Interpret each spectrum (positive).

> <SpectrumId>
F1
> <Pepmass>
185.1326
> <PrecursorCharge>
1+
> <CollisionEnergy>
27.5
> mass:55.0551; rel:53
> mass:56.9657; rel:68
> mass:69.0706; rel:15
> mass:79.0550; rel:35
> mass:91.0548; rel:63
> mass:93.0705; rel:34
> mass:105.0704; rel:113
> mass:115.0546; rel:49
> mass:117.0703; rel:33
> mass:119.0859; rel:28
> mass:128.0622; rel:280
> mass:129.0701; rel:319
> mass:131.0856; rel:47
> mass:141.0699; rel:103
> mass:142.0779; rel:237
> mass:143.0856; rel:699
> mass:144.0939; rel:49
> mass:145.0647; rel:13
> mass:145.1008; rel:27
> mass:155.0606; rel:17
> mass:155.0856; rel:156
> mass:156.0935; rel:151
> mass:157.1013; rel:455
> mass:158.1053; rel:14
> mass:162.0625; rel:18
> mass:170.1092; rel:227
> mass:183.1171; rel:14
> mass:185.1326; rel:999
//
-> The ion is C14H17+. Estimated probability 1.00.
Candidates, with the chance of each: Chamazulene, CCc1ccc(C)c2ccc(C)c-2c1 as [M+H]+ 30%; CC1=CC2=C(C)C3(CC3)C(C)C(O)C2=C1 as [M+H-H2O]+ 4%; not listed 66%
Peaks: 185.1326 = precursor; 170.1092 = C13H14+•; 157.1013 = C12H13+ (C2H4 lost); 156.0935 = C12H12+•; 155.0856 = C12H11+ (C2H6 lost); 143.0856 = C11H11+ (C3H6 lost); 142.0779 = C11H10+•; 141.0699 = C11H9+ (C3H8 lost); 131.0856 = C10H11+ (C4H6 lost); 129.0701 = C10H9+ (C4H8 lost); 128.0622 = C10H8+•; 117.0703 = C9H9+ (C5H8 lost); 115.0546 = C9H7+ (C5H10 lost); 105.0704 = C8H9+ (C6H8 lost); 93.0705 = C7H9+ (C7H8 lost); 91.0548 = C7H7+ (C7H10 lost); 79.0550 = C6H7+; 55.0551 = C4H7+

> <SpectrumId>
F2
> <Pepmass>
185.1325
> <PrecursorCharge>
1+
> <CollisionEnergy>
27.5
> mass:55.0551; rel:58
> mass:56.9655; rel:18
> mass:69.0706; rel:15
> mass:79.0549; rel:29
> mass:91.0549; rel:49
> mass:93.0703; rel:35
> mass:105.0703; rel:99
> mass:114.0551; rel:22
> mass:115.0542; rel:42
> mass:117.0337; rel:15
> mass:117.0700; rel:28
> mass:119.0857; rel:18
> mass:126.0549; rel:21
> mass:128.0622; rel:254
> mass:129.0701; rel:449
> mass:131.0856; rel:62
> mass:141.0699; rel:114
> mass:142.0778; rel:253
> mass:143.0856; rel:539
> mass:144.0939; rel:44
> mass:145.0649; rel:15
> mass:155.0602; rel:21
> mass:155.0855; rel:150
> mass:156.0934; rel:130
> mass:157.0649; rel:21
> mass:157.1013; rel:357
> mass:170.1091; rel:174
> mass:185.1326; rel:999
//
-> The ion is C14H17+. Estimated probability 1.00.
Peaks: 185.1326 = precursor; 170.1091 = C13H14+•; 157.1013 = C12H13+ (C2H4 lost); 156.0934 = C12H12+•; 155.0855 = C12H11+ (C2H6 lost); 143.0856 = C11H11+ (C3H6 lost); 142.0778 = C11H10+•; 141.0699 = C11H9+ (C3H8 lost); 131.0856 = C10H11+ (C4H6 lost); 129.0701 = C10H9+ (C4H8 lost); 128.0622 = C10H8+•; 117.0700 = C9H9+ (C5H8 lost); 115.0542 = C9H7+ (C5H10 lost); 105.0703 = C8H9+ (C6H8 lost); 93.0703 = C7H9+ (C7H8 lost); 91.0549 = C7H7+ (C7H10 lost); 79.0549 = C6H7+; 55.0551 = C4H7+

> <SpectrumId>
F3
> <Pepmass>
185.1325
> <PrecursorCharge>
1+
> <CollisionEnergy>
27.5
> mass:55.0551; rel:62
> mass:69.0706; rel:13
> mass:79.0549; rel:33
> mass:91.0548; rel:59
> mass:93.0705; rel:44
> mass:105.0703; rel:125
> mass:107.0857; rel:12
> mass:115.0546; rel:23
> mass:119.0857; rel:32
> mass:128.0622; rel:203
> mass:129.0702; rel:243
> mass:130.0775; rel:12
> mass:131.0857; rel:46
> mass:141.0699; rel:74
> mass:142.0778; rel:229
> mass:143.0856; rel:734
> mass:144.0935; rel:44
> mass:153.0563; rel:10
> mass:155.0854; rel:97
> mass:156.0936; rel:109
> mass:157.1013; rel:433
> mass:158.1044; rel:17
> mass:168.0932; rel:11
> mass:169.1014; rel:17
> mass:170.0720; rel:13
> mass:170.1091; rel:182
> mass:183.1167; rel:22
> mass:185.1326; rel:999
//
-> The ion is C14H17+. Estimated probability 1.00.
Candidates, with the chance of each: Chamazulene, CCc1ccc(C)c2ccc(C)c-2c1 as [M+H]+ 30%; CC1=CC2=C(C)C3(CC3)C(C)C(O)C2=C1 as [M+H-H2O]+ 4%; not listed 66%
Peaks: 185.1326 = precursor; 170.1091 = C13H14+•; 157.1013 = C12H13+ (C2H4 lost); 156.0936 = C12H12+•; 155.0854 = C12H11+ (C2H6 lost); 143.0856 = C11H11+ (C3H6 lost); 142.0778 = C11H10+•; 141.0699 = C11H9+ (C3H8 lost); 131.0857 = C10H11+ (C4H6 lost); 129.0702 = C10H9+ (C4H8 lost); 128.0622 = C10H8+•; 119.0857 = C9H11+ (C5H6 lost); 105.0703 = C8H9+ (C6H8 lost); 93.0705 = C7H9+ (C7H8 lost); 91.0548 = C7H7+ (C7H10 lost); 79.0549 = C6H7+; 55.0551 = C4H7+

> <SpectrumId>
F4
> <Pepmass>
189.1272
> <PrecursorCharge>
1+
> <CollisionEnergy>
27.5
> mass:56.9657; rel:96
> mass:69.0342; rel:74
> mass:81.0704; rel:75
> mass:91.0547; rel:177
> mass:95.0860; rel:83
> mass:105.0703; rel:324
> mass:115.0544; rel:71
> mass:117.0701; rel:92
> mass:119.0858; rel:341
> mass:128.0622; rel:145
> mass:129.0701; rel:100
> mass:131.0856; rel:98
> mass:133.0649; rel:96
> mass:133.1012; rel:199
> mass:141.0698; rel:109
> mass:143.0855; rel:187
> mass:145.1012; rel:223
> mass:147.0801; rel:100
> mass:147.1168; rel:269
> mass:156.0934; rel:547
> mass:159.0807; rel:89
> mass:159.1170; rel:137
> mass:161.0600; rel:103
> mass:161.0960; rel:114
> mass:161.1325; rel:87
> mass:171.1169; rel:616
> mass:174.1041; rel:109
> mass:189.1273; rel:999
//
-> The ion is C13H17O+. Estimated probability 1.00.
Peaks: 189.1273 = precursor; 174.1041 = C12H14O+•; 171.1169 = C13H15+ (H2O lost); 161.1325 = C12H17+ (CO lost); 161.0960 = C11H13O+ (C2H4 lost); 159.1170 = C12H15+ (CH2O lost); 159.0807 = C11H11O+ (C2H6 lost); 156.0934 = C12H12+•; 147.1168 = C11H15+ (C2H2O lost); 147.0801 = C10H11O+ (C3H6 lost); 145.1012 = C11H13+ (C2H4O lost); 143.0855 = C11H11+ (C2H6O lost); 141.0698 = C11H9+ (C2H8O lost); 133.1012 = C10H13+ (C3H4O lost); 133.0649 = C9H9O+ (C4H8 lost); 131.0856 = C10H11+ (C3H6O lost); 129.0701 = C10H9+ (C3H8O lost); 128.0622 = C10H8+•; 119.0858 = C9H11+ (C4H6O lost); 117.0701 = C9H9+ (C4H8O lost); 115.0544 = C9H7+ (C4H10O lost); 105.0703 = C8H9+ (C5H8O lost); 95.0860 = C7H11+ (C6H6O lost); 91.0547 = C7H7+ (C6H10O lost); 81.0704 = C6H9+; 69.0342 = C4H5O+

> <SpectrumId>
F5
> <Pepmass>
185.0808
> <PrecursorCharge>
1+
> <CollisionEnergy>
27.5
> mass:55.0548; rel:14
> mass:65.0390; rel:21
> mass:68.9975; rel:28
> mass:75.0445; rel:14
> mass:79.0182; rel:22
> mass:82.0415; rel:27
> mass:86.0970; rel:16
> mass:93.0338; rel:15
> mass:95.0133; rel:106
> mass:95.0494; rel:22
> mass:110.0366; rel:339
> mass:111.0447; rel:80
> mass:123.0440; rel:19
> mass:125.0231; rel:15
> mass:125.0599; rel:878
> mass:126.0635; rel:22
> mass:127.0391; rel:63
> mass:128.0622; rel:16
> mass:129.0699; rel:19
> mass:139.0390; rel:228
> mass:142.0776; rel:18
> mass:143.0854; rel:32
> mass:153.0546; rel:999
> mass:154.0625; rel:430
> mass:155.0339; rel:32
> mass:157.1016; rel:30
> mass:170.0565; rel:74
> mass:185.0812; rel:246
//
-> Neutral formula C9H12O4 ([M+H]+); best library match 3,4,5-Trimethoxyphenol, SMILES COc1cc(O)cc(OC)c1OC. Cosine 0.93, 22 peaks.
Peaks: 185.0812 = precursor; 155.0339 = C7H7O4+ (C2H6 lost); 154.0625 = C8H10O3+•; 153.0546 = C8H9O3+ (CH4O lost); 139.0390 = C7H7O3+ (C2H6O lost); 127.0391 = C6H7O3+ (C3H6O lost); 125.0599 = C7H9O2+ (C2H4O2 lost); 123.0440 = C7H7O2+ (C2H6O2 lost); 111.0447 = C6H7O2+ (C3H6O2 lost); 110.0366 = C6H6O2+•; 95.0494 = C6H7O+ (C3H6O3 lost); 95.0133 = C5H3O2+ (C4H10O2 lost); 93.0338 = C6H5O+ (C3H8O3 lost); 79.0182 = C5H3O+; 75.0445 = C3H7O2+; 68.9975 = C3HO2+; 65.0390 = C5H5+

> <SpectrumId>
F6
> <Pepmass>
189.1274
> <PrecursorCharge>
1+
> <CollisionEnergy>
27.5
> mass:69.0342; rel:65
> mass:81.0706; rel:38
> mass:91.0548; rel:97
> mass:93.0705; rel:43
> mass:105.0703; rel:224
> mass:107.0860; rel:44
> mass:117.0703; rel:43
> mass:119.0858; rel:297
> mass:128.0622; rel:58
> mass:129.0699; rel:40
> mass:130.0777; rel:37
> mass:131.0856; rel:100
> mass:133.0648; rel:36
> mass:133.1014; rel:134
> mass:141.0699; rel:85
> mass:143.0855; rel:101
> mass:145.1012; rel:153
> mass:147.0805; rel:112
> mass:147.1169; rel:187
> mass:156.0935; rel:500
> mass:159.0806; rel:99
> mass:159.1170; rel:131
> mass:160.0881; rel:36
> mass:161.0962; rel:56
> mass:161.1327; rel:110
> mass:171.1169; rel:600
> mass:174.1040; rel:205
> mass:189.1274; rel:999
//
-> The ion is C13H17O+. Estimated probability 1.00.
Peaks: 189.1274 = precursor; 174.1040 = C12H14O+•; 171.1169 = C13H15+ (H2O lost); 161.1327 = C12H17+ (CO lost); 161.0962 = C11H13O+ (C2H4 lost); 159.1170 = C12H15+ (CH2O lost); 159.0806 = C11H11O+ (C2H6 lost); 156.0935 = C12H12+•; 147.1169 = C11H15+ (C2H2O lost); 147.0805 = C10H11O+ (C3H6 lost); 145.1012 = C11H13+ (C2H4O lost); 143.0855 = C11H11+ (C2H6O lost); 141.0699 = C11H9+ (C2H8O lost); 133.1014 = C10H13+ (C3H4O lost); 133.0648 = C9H9O+ (C4H8 lost); 131.0856 = C10H11+ (C3H6O lost); 129.0699 = C10H9+ (C3H8O lost); 119.0858 = C9H11+ (C4H6O lost); 117.0703 = C9H9+ (C4H8O lost); 107.0860 = C8H11+ (C5H6O lost); 105.0703 = C8H9+ (C5H8O lost); 93.0705 = C7H9+ (C6H8O lost); 91.0548 = C7H7+ (C6H10O lost); 81.0706 = C6H9+; 69.0342 = C4H5O+

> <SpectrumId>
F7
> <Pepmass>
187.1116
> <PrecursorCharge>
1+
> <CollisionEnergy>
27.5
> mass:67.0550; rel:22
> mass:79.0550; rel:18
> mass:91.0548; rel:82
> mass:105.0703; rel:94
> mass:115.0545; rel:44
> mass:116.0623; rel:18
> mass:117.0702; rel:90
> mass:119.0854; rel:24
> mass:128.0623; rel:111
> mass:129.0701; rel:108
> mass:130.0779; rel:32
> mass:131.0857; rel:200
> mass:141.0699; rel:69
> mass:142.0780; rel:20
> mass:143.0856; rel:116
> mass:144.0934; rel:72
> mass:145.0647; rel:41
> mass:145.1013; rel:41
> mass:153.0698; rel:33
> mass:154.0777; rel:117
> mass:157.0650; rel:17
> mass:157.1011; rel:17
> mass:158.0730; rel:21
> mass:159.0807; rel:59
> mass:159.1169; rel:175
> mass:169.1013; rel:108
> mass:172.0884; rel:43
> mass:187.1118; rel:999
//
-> The ion is C13H15O+. Estimated probability 0.99.
Peaks: 187.1118 = precursor; 172.0884 = C12H12O+•; 169.1013 = C13H13+ (H2O lost); 159.1169 = C12H15+ (CO lost); 159.0807 = C11H11O+ (C2H4 lost); 158.0730 = C11H10O+•; 157.1011 = C12H13+ (CH2O lost); 157.0650 = C11H9O+ (C2H6 lost); 154.0777 = C12H10+•; 153.0698 = C12H9+ (CH6O lost); 145.1013 = C11H13+ (C2H2O lost); 145.0647 = C10H9O+ (C3H6 lost); 144.0934 = C11H12+•; 143.0856 = C11H11+ (C2H4O lost); 142.0780 = C11H10+•; 141.0699 = C11H9+ (C2H6O lost); 131.0857 = C10H11+ (C3H4O lost); 130.0779 = C10H10+•; 129.0701 = C10H9+ (C3H6O lost); 128.0623 = C10H8+•; 119.0854 = C9H11+ (C4H4O lost); 117.0702 = C9H9+ (C4H6O lost); 115.0545 = C9H7+ (C4H8O lost); 105.0703 = C8H9+ (C5H6O lost); 91.0548 = C7H7+ (C6H8O lost); 79.0550 = C6H7+; 67.0550 = C5H7+

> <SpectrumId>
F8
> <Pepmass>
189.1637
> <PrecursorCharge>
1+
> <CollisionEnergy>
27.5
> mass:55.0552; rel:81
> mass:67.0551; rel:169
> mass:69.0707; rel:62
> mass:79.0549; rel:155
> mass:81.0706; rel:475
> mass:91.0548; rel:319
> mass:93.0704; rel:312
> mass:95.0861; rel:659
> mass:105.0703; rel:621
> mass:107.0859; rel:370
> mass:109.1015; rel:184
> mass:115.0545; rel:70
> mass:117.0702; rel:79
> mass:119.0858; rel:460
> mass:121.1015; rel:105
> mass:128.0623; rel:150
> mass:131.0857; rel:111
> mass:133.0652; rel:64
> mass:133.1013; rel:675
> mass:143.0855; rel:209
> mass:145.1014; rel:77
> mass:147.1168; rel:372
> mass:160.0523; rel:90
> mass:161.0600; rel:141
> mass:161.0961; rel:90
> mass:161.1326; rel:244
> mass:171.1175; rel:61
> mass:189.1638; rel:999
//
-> The ion is C14H21+. Estimated probability 1.00.
Peaks: 189.1638 = precursor; 161.1326 = C12H17+ (C2H4 lost); 147.1168 = C11H15+ (C3H6 lost); 145.1014 = C11H13+ (C3H8 lost); 133.1013 = C10H13+ (C4H8 lost); 131.0857 = C10H11+ (C4H10 lost); 121.1015 = C9H13+ (C5H8 lost); 119.0858 = C9H11+ (C5H10 lost); 117.0702 = C9H9+ (C5H12 lost); 109.1015 = C8H13+ (C6H8 lost); 107.0859 = C8H11+ (C6H10 lost); 105.0703 = C8H9+ (C6H12 lost); 95.0861 = C7H11+ (C7H10 lost); 93.0704 = C7H9+ (C7H12 lost); 91.0548 = C7H7+ (C7H14 lost); 81.0706 = C6H9+; 79.0549 = C6H7+; 69.0707 = C5H9+; 67.0551 = C5H7+; 55.0552 = C4H7+

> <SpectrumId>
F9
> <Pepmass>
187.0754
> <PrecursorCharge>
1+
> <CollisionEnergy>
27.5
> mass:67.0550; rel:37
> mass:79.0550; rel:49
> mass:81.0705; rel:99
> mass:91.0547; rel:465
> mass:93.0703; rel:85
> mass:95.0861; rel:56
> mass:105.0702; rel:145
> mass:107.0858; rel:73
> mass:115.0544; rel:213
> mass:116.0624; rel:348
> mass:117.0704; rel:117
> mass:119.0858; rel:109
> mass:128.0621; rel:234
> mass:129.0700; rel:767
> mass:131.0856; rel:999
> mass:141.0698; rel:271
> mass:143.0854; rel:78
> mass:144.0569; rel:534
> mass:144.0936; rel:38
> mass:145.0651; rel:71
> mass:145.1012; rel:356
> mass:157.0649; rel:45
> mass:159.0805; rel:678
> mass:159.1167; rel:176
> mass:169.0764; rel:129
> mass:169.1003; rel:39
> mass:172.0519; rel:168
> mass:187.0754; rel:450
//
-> The ion is C12H11O2+. Estimated probability 1.00.
Peaks: 187.0754 = precursor; 172.0519 = C11H8O2+•; 159.0805 = C11H11O+ (CO lost); 157.0649 = C11H9O+ (CH2O lost); 145.0651 = C10H9O+ (C2H2O lost); 144.0569 = C10H8O+•; 143.0854 = C11H11+ (CO2 lost); 141.0698 = C11H9+ (CH2O2 lost); 131.0856 = C10H11+ (C2O2 lost); 129.0700 = C10H9+ (C2H2O2 lost); 128.0621 = C10H8+•; 117.0704 = C9H9+ (C3H2O2 lost); 116.0624 = C9H8+•; 115.0544 = C9H7+ (C3H4O2 lost); 105.0702 = C8H9+ (C4H2O2 lost); 91.0547 = C7H7+ (C5H4O2 lost); 79.0550 = C6H7+

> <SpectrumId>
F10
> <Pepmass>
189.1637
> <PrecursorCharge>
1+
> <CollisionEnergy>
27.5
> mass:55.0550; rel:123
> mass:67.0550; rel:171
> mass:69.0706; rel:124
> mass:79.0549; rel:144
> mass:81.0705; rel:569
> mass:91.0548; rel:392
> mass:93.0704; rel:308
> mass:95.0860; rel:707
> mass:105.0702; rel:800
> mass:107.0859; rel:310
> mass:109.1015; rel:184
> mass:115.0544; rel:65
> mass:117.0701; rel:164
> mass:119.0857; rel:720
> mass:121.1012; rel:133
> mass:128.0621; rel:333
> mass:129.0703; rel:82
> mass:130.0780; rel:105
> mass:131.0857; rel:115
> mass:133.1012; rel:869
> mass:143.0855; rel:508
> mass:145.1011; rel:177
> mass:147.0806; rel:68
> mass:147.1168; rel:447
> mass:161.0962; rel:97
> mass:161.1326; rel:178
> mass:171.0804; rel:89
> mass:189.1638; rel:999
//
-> The ion is C14H21+. Estimated probability 1.00.
Peaks: 189.1638 = precursor; 161.1326 = C12H17+ (C2H4 lost); 147.1168 = C11H15+ (C3H6 lost); 145.1011 = C11H13+ (C3H8 lost); 133.1012 = C10H13+ (C4H8 lost); 131.0857 = C10H11+ (C4H10 lost); 121.1012 = C9H13+ (C5H8 lost); 119.0857 = C9H11+ (C5H10 lost); 117.0701 = C9H9+ (C5H12 lost); 109.1015 = C8H13+ (C6H8 lost); 107.0859 = C8H11+ (C6H10 lost); 105.0702 = C8H9+ (C6H12 lost); 95.0860 = C7H11+ (C7H10 lost); 93.0704 = C7H9+ (C7H12 lost); 91.0548 = C7H7+ (C7H14 lost); 81.0705 = C6H9+; 79.0549 = C6H7+; 69.0706 = C5H9+; 67.0550 = C5H7+; 55.0550 = C4H7+

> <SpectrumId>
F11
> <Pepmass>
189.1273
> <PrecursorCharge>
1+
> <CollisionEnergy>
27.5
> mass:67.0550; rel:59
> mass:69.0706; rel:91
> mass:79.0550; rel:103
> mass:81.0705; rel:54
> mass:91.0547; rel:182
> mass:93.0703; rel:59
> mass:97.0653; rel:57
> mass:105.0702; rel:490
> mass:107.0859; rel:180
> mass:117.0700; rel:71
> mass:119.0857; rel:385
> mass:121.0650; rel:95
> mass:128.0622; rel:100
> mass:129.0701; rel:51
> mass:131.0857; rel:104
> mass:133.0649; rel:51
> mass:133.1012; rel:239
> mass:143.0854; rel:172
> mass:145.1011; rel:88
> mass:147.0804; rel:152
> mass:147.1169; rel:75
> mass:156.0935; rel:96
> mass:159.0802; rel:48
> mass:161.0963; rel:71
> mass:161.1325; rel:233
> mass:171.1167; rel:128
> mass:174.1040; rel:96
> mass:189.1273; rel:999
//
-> The ion is C13H17O+. Estimated probability 1.00.
Peaks: 189.1273 = precursor; 174.1040 = C12H14O+•; 171.1167 = C13H15+ (H2O lost); 161.1325 = C12H17+ (CO lost); 161.0963 = C11H13O+ (C2H4 lost); 159.0802 = C11H11O+ (C2H6 lost); 156.0935 = C12H12+•; 147.1169 = C11H15+ (C2H2O lost); 147.0804 = C10H11O+ (C3H6 lost); 145.1011 = C11H13+ (C2H4O lost); 143.0854 = C11H11+ (C2H6O lost); 133.1012 = C10H13+ (C3H4O lost); 133.0649 = C9H9O+ (C4H8 lost); 131.0857 = C10H11+ (C3H6O lost); 129.0701 = C10H9+ (C3H8O lost); 128.0622 = C10H8+•; 121.0650 = C8H9O+ (C5H8 lost); 119.0857 = C9H11+ (C4H6O lost); 117.0700 = C9H9+ (C4H8O lost); 107.0859 = C8H11+ (C5H6O lost); 105.0702 = C8H9+ (C5H8O lost); 97.0653 = C6H9O+ (C7H8 lost); 93.0703 = C7H9+ (C6H8O lost); 91.0547 = C7H7+ (C6H10O lost); 81.0705 = C6H9+; 79.0550 = C6H7+; 69.0706 = C5H9+; 67.0550 = C5H7+

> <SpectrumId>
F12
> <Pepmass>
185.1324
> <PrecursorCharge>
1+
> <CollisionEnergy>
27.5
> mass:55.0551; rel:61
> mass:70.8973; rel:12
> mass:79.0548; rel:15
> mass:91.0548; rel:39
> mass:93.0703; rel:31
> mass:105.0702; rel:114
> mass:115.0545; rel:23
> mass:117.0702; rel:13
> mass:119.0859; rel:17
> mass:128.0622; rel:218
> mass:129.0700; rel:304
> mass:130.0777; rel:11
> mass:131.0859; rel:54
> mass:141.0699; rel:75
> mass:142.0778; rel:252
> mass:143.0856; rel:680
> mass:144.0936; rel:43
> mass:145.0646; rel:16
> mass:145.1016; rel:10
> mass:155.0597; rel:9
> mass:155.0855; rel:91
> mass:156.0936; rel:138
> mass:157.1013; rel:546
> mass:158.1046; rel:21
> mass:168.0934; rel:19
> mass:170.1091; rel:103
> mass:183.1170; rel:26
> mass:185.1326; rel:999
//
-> The ion is C14H17+. Estimated probability 1.00.
Peaks: 185.1326 = precursor; 170.1091 = C13H14+•; 157.1013 = C12H13+ (C2H4 lost); 156.0936 = C12H12+•; 155.0855 = C12H11+ (C2H6 lost); 143.0856 = C11H11+ (C3H6 lost); 142.0778 = C11H10+•; 141.0699 = C11H9+ (C3H8 lost); 131.0859 = C10H11+ (C4H6 lost); 129.0700 = C10H9+ (C4H8 lost); 128.0622 = C10H8+•; 105.0702 = C8H9+ (C6H8 lost); 93.0703 = C7H9+ (C7H8 lost); 91.0548 = C7H7+ (C7H10 lost); 55.0551 = C4H7+

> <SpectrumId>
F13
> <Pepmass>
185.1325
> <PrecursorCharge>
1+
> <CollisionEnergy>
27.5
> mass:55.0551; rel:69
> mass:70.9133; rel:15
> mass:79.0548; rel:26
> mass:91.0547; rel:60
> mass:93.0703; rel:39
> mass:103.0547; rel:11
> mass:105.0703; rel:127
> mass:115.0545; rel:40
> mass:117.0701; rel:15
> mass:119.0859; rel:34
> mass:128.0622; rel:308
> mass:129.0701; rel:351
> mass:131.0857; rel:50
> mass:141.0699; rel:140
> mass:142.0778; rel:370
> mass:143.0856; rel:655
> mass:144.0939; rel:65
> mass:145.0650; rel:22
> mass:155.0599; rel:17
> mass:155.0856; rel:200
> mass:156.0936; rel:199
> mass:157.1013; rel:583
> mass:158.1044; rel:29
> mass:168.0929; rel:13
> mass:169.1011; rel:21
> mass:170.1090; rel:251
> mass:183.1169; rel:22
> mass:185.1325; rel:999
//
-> The ion is C14H17+. Estimated probability 1.00.
Candidates, with the chance of each: Chamazulene, CCc1ccc(C)c2ccc(C)c-2c1 as [M+H]+ 30%; CC1=CC2=C(C)C3(CC3)C(C)C(O)C2=C1 as [M+H-H2O]+ 4%; not listed 66%
Peaks: 185.1325 = precursor; 170.1090 = C13H14+•; 157.1013 = C12H13+ (C2H4 lost); 156.0936 = C12H12+•; 155.0856 = C12H11+ (C2H6 lost); 143.0856 = C11H11+ (C3H6 lost); 142.0778 = C11H10+•; 141.0699 = C11H9+ (C3H8 lost); 131.0857 = C10H11+ (C4H6 lost); 129.0701 = C10H9+ (C4H8 lost); 128.0622 = C10H8+•; 119.0859 = C9H11+ (C5H6 lost); 115.0545 = C9H7+ (C5H10 lost); 105.0703 = C8H9+ (C6H8 lost); 93.0703 = C7H9+ (C7H8 lost); 91.0547 = C7H7+ (C7H10 lost); 55.0551 = C4H7+

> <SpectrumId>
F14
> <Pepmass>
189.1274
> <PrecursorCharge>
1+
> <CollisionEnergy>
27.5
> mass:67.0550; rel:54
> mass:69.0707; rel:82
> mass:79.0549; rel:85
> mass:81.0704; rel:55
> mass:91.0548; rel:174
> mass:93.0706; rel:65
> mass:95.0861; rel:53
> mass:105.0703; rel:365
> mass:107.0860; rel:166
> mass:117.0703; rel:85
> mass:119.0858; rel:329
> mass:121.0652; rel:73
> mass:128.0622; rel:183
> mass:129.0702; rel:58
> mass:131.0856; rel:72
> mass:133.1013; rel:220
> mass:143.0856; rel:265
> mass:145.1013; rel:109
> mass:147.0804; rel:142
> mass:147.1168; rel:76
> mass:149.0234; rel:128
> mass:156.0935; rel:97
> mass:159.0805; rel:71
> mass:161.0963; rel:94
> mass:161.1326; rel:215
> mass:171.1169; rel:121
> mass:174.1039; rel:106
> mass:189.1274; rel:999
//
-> The ion is C13H17O+. Estimated probability 1.00.
Peaks: 189.1274 = precursor; 174.1039 = C12H14O+•; 171.1169 = C13H15+ (H2O lost); 161.1326 = C12H17+ (CO lost); 161.0963 = C11H13O+ (C2H4 lost); 159.0805 = C11H11O+ (C2H6 lost); 156.0935 = C12H12+•; 147.1168 = C11H15+ (C2H2O lost); 147.0804 = C10H11O+ (C3H6 lost); 145.1013 = C11H13+ (C2H4O lost); 143.0856 = C11H11+ (C2H6O lost); 133.1013 = C10H13+ (C3H4O lost); 131.0856 = C10H11+ (C3H6O lost); 129.0702 = C10H9+ (C3H8O lost); 128.0622 = C10H8+•; 121.0652 = C8H9O+ (C5H8 lost); 119.0858 = C9H11+ (C4H6O lost); 117.0703 = C9H9+ (C4H8O lost); 107.0860 = C8H11+ (C5H6O lost); 105.0703 = C8H9+ (C5H8O lost); 95.0861 = C7H11+ (C6H6O lost); 93.0706 = C7H9+ (C6H8O lost); 91.0548 = C7H7+ (C6H10O lost); 81.0704 = C6H9+; 79.0549 = C6H7+; 69.0707 = C5H9+; 67.0550 = C5H7+

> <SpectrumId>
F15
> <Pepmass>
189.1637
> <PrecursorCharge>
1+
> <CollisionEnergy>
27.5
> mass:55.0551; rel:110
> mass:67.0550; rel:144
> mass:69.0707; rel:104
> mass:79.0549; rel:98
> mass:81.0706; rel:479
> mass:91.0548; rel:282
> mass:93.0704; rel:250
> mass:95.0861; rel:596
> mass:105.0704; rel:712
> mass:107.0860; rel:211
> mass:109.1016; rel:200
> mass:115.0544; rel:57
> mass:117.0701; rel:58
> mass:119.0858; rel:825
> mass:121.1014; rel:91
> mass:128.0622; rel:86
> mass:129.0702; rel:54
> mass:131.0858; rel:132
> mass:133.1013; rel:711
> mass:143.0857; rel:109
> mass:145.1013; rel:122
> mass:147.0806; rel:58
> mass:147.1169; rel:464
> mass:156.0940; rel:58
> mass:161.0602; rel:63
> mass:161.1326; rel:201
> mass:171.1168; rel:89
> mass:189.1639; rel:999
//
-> The ion is C14H21+. Estimated probability 1.00.
Peaks: 189.1639 = precursor; 161.1326 = C12H17+ (C2H4 lost); 147.1169 = C11H15+ (C3H6 lost); 145.1013 = C11H13+ (C3H8 lost); 133.1013 = C10H13+ (C4H8 lost); 131.0858 = C10H11+ (C4H10 lost); 121.1014 = C9H13+ (C5H8 lost); 119.0858 = C9H11+ (C5H10 lost); 117.0701 = C9H9+ (C5H12 lost); 109.1016 = C8H13+ (C6H8 lost); 107.0860 = C8H11+ (C6H10 lost); 105.0704 = C8H9+ (C6H12 lost); 95.0861 = C7H11+ (C7H10 lost); 93.0704 = C7H9+ (C7H12 lost); 91.0548 = C7H7+ (C7H14 lost); 81.0706 = C6H9+; 79.0549 = C6H7+; 69.0707 = C5H9+; 67.0550 = C5H7+; 55.0551 = C4H7+

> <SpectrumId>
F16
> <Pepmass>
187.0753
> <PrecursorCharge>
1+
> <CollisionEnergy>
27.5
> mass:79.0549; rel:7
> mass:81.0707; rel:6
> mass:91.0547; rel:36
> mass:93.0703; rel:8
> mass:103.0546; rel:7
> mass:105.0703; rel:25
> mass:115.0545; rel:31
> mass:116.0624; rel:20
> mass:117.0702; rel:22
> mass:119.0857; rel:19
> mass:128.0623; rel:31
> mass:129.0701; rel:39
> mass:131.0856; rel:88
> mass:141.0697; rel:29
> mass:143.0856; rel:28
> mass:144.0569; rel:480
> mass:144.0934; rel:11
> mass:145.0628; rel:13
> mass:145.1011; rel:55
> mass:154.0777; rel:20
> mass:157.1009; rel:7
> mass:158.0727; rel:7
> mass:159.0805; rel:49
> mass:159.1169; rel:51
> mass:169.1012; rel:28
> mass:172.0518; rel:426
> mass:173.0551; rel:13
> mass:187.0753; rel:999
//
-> The ion is C12H11O2+. Estimated probability 1.00.
Peaks: 187.0753 = precursor; 172.0518 = C11H8O2+•; 159.0805 = C11H11O+ (CO lost); 144.0569 = C10H8O+•; 143.0856 = C11H11+ (CO2 lost); 141.0697 = C11H9+ (CH2O2 lost); 131.0856 = C10H11+ (C2O2 lost); 129.0701 = C10H9+ (C2H2O2 lost); 117.0702 = C9H9+ (C3H2O2 lost); 115.0545 = C9H7+ (C3H4O2 lost); 105.0703 = C8H9+ (C4H2O2 lost); 91.0547 = C7H7+ (C5H4O2 lost)

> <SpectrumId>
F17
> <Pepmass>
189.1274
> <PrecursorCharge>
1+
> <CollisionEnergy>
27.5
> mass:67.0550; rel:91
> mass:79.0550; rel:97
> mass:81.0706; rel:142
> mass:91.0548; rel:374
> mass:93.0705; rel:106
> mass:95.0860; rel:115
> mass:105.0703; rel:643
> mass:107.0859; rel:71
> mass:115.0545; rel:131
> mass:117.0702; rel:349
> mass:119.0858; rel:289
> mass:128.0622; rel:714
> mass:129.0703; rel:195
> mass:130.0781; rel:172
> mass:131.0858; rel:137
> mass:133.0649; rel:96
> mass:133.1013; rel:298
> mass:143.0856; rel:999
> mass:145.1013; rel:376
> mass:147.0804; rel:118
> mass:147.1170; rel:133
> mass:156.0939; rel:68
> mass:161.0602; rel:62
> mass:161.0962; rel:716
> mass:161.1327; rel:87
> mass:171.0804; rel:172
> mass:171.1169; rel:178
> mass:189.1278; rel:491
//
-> The ion is C13H17O+. Estimated probability 1.00.
Peaks: 189.1278 = precursor; 171.1169 = C13H15+ (H2O lost); 161.1327 = C12H17+ (CO lost); 161.0962 = C11H13O+ (C2H4 lost); 147.1170 = C11H15+ (C2H2O lost); 147.0804 = C10H11O+ (C3H6 lost); 145.1013 = C11H13+ (C2H4O lost); 143.0856 = C11H11+ (C2H6O lost); 133.1013 = C10H13+ (C3H4O lost); 133.0649 = C9H9O+ (C4H8 lost); 131.0858 = C10H11+ (C3H6O lost); 130.0781 = C10H10+•; 129.0703 = C10H9+ (C3H8O lost); 128.0622 = C10H8+•; 119.0858 = C9H11+ (C4H6O lost); 117.0702 = C9H9+ (C4H8O lost); 115.0545 = C9H7+ (C4H10O lost); 107.0859 = C8H11+ (C5H6O lost); 105.0703 = C8H9+ (C5H8O lost); 95.0860 = C7H11+ (C6H6O lost); 93.0705 = C7H9+ (C6H8O lost); 91.0548 = C7H7+ (C6H10O lost); 81.0706 = C6H9+; 79.0550 = C6H7+; 67.0550 = C5H7+

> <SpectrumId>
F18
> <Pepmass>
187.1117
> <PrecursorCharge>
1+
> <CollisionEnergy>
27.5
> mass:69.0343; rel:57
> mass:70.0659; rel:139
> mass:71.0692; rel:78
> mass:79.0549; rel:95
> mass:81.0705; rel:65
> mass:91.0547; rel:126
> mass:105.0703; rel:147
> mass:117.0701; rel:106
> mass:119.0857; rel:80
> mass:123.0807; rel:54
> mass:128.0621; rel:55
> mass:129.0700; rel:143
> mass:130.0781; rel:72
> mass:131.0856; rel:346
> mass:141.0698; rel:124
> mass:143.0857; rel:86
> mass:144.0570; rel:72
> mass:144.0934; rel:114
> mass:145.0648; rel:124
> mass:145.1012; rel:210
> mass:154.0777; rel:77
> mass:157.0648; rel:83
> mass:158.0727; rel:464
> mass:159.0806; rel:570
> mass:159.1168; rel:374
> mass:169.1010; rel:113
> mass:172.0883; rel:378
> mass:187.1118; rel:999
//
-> Formula only (level 4): ion C13H15O+; adduct uncertain.
Peaks: 187.1118 = precursor; 172.0883 = C12H12O+•; 169.1010 = C13H13+ (H2O lost); 159.1168 = C12H15+ (CO lost); 159.0806 = C11H11O+ (C2H4 lost); 158.0727 = C11H10O+•; 157.0648 = C11H9O+ (C2H6 lost); 154.0777 = C12H10+•; 145.1012 = C11H13+ (C2H2O lost); 145.0648 = C10H9O+ (C3H6 lost); 144.0934 = C11H12+•; 144.0570 = C10H8O+•; 143.0857 = C11H11+ (C2H4O lost); 141.0698 = C11H9+ (C2H6O lost); 131.0856 = C10H11+ (C3H4O lost); 130.0781 = C10H10+•; 129.0700 = C10H9+ (C3H6O lost); 123.0807 = C8H11O+ (C5H4 lost); 119.0857 = C9H11+ (C4H4O lost); 117.0701 = C9H9+ (C4H6O lost); 105.0703 = C8H9+ (C5H6O lost); 91.0547 = C7H7+ (C6H8O lost); 81.0705 = C6H9+; 79.0549 = C6H7+; 69.0343 = C4H5O+

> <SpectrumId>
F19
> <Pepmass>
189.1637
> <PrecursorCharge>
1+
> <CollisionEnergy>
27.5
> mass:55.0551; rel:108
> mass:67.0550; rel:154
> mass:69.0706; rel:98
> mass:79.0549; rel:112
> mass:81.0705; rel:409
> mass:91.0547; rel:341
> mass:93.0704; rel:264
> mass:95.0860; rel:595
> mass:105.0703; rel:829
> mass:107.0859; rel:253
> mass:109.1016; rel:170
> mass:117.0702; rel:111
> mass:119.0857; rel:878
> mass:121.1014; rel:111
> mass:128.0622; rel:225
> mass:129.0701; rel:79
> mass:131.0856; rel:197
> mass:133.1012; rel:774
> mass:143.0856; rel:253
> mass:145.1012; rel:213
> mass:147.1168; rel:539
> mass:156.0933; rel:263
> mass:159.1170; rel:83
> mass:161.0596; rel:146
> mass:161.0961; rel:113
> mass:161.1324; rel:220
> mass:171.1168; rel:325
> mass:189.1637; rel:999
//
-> The ion is C14H21+. Estimated probability 1.00.
Peaks: 189.1637 = precursor; 161.1324 = C12H17+ (C2H4 lost); 159.1170 = C12H15+ (C2H6 lost); 147.1168 = C11H15+ (C3H6 lost); 145.1012 = C11H13+ (C3H8 lost); 133.1012 = C10H13+ (C4H8 lost); 131.0856 = C10H11+ (C4H10 lost); 121.1014 = C9H13+ (C5H8 lost); 119.0857 = C9H11+ (C5H10 lost); 117.0702 = C9H9+ (C5H12 lost); 109.1016 = C8H13+ (C6H8 lost); 107.0859 = C8H11+ (C6H10 lost); 105.0703 = C8H9+ (C6H12 lost); 95.0860 = C7H11+ (C7H10 lost); 93.0704 = C7H9+ (C7H12 lost); 91.0547 = C7H7+ (C7H14 lost); 81.0705 = C6H9+; 79.0549 = C6H7+; 69.0706 = C5H9+; 67.0550 = C5H7+; 55.0551 = C4H7+

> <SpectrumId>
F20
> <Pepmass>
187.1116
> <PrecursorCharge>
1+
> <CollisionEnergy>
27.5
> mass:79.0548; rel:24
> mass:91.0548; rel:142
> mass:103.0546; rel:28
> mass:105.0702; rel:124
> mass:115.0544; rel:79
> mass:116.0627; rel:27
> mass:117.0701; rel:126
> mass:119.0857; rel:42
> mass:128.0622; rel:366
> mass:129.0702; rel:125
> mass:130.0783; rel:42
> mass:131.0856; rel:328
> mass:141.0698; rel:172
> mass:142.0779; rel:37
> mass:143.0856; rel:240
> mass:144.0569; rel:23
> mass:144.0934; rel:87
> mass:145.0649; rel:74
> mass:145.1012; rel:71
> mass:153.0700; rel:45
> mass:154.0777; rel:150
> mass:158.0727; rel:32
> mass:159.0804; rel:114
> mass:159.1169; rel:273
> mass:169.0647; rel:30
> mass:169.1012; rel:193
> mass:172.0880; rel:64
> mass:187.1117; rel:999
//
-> The ion is C13H15O+. Estimated probability 0.99.
Peaks: 187.1117 = precursor; 172.0880 = C12H12O+•; 169.1012 = C13H13+ (H2O lost); 159.1169 = C12H15+ (CO lost); 159.0804 = C11H11O+ (C2H4 lost); 154.0777 = C12H10+•; 153.0700 = C12H9+ (CH6O lost); 145.1012 = C11H13+ (C2H2O lost); 145.0649 = C10H9O+ (C3H6 lost); 144.0934 = C11H12+•; 143.0856 = C11H11+ (C2H4O lost); 142.0779 = C11H10+•; 141.0698 = C11H9+ (C2H6O lost); 131.0856 = C10H11+ (C3H4O lost); 130.0783 = C10H10+•; 129.0702 = C10H9+ (C3H6O lost); 128.0622 = C10H8+•; 119.0857 = C9H11+ (C4H4O lost); 117.0701 = C9H9+ (C4H6O lost); 115.0544 = C9H7+ (C4H8O lost); 105.0702 = C8H9+ (C5H6O lost); 103.0546 = C8H7+ (C5H8O lost); 91.0548 = C7H7+ (C6H8O lost); 79.0548 = C6H7+

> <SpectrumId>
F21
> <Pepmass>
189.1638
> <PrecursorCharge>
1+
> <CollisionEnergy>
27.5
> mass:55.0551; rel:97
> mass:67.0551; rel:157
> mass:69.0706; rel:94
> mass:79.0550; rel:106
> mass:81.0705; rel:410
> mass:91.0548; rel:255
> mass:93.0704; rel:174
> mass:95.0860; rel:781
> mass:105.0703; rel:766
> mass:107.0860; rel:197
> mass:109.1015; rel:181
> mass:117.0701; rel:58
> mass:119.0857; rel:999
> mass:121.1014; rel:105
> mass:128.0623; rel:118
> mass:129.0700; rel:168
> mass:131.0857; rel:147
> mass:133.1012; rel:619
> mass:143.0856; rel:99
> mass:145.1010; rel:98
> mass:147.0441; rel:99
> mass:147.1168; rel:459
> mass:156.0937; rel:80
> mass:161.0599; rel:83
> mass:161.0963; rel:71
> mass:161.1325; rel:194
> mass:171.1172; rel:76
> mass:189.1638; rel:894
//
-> The ion is C14H21+. Estimated probability 1.00.
Peaks: 189.1638 = precursor; 161.1325 = C12H17+ (C2H4 lost); 147.1168 = C11H15+ (C3H6 lost); 145.1010 = C11H13+ (C3H8 lost); 133.1012 = C10H13+ (C4H8 lost); 131.0857 = C10H11+ (C4H10 lost); 121.1014 = C9H13+ (C5H8 lost); 119.0857 = C9H11+ (C5H10 lost); 117.0701 = C9H9+ (C5H12 lost); 109.1015 = C8H13+ (C6H8 lost); 107.0860 = C8H11+ (C6H10 lost); 105.0703 = C8H9+ (C6H12 lost); 95.0860 = C7H11+ (C7H10 lost); 93.0704 = C7H9+ (C7H12 lost); 91.0548 = C7H7+ (C7H14 lost); 81.0705 = C6H9+; 79.0550 = C6H7+; 69.0706 = C5H9+; 67.0551 = C5H7+; 55.0551 = C4H7+

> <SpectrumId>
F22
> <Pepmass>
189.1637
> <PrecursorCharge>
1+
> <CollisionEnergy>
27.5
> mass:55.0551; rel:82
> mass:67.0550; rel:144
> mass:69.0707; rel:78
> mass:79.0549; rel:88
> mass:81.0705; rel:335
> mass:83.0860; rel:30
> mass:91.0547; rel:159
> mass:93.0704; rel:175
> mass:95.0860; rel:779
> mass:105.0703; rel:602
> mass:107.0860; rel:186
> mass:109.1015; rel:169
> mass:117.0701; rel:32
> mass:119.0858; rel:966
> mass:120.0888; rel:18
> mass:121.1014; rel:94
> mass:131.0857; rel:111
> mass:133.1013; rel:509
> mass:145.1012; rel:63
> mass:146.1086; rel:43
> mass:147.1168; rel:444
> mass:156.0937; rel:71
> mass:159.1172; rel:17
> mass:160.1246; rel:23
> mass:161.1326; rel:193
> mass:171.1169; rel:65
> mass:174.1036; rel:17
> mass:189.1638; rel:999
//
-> The ion is C14H21+. Estimated probability 1.00.
Peaks: 189.1638 = precursor; 161.1326 = C12H17+ (C2H4 lost); 147.1168 = C11H15+ (C3H6 lost); 145.1012 = C11H13+ (C3H8 lost); 133.1013 = C10H13+ (C4H8 lost); 131.0857 = C10H11+ (C4H10 lost); 121.1014 = C9H13+ (C5H8 lost); 119.0858 = C9H11+ (C5H10 lost); 109.1015 = C8H13+ (C6H8 lost); 107.0860 = C8H11+ (C6H10 lost); 105.0703 = C8H9+ (C6H12 lost); 95.0860 = C7H11+ (C7H10 lost); 93.0704 = C7H9+ (C7H12 lost); 91.0547 = C7H7+ (C7H14 lost); 81.0705 = C6H9+; 79.0549 = C6H7+; 69.0707 = C5H9+; 67.0550 = C5H7+; 55.0551 = C4H7+

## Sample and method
Study organism: Liriodendron chinense
MS platform: Q Exactive
Study: Reference metabolome of Liriodendron chinense, several tissues, redundant spectra removed
